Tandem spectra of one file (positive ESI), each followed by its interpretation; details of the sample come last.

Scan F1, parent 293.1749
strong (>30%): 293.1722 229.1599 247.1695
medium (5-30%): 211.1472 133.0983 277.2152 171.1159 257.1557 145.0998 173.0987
The ion is C17H25O4+. Estimated probability 0.99. Eluted at 4.0 min.
Peak formulas, by exact mass: m/z 293.1722 C17H25O4+ (precursor); m/z 257.1557 C17H21O2+ (2 H2O lost); m/z 247.1695 C16H23O2+ (CH2O2 lost); m/z 229.1599 C16H21O+ (CH2O2 + H2O lost); m/z 211.1472 C16H19+ (CH6O4 lost); m/z 171.1159 C13H15+; m/z 145.0998 C11H13+

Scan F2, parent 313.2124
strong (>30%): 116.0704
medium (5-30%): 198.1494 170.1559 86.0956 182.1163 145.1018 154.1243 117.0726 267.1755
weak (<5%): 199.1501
Likely formula C16H28N2O4 ([M+H]+, ion C16H29N2O4+). Class: Carboxylic acids and derivatives. Estimated probability 0.99. Eluted at 4.0 min.
Peak formulas, by exact mass: m/z 198.1494 C11H20NO2+; m/z 182.1163 C10H16NO2+; m/z 145.1018 C11H13+; m/z 116.0704 C5H10NO2+; m/z 86.0956 C5H12N+

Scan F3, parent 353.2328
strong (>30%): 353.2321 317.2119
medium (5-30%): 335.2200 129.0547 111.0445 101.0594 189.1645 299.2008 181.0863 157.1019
The ion is best explained as C20H33O5+. Eluted at 4.1 min.
Peak formulas, by exact mass: m/z 353.2321 C20H33O5+ (precursor); m/z 335.2200 C20H31O4+ (H2O lost); m/z 317.2119 C20H29O3+ (2 H2O lost); m/z 299.2008 C20H27O2+ (3 H2O lost); m/z 189.1645 C14H21+; m/z 181.0863 C10H13O3+; m/z 157.1019 C12H13+; m/z 129.0547 C6H9O3+; m/z 111.0445 C6H7O2+; m/z 101.0594 C5H9O2+

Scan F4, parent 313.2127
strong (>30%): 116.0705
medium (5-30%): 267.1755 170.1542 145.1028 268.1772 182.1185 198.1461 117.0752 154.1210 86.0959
Likely formula C16H28N2O4 ([M+H]+, ion C16H29N2O4+). Estimated probability 0.95. Eluted at 4.1 min.
Peak formulas, by exact mass: m/z 182.1185 C10H16NO2+; m/z 170.1542 C10H20NO+; m/z 154.1210 C9H16NO+; m/z 116.0705 C5H10NO2+; m/z 86.0959 C5H12N+

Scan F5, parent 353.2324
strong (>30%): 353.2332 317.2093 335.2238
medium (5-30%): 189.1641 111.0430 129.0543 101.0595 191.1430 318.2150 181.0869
The ion is C20H33O5+. Estimated probability 1.00. Eluted at 4.1 min.
Peak formulas, by exact mass: m/z 353.2332 C20H33O5+ (precursor); m/z 335.2238 C20H31O4+ (H2O lost); m/z 317.2093 C20H29O3+ (2 H2O lost); m/z 191.1430 C13H19O+; m/z 189.1641 C14H21+; m/z 181.0869 C10H13O3+; m/z 129.0543 C6H9O3+; m/z 111.0430 C6H7O2+; m/z 101.0595 C5H9O2+

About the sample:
Organism or sample type: Mus musculus
Instrument: maXis
Preparation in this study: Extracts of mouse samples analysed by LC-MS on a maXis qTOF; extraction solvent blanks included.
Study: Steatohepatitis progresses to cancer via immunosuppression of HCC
Keywords: HCC, NAFLD, NASH
Accession: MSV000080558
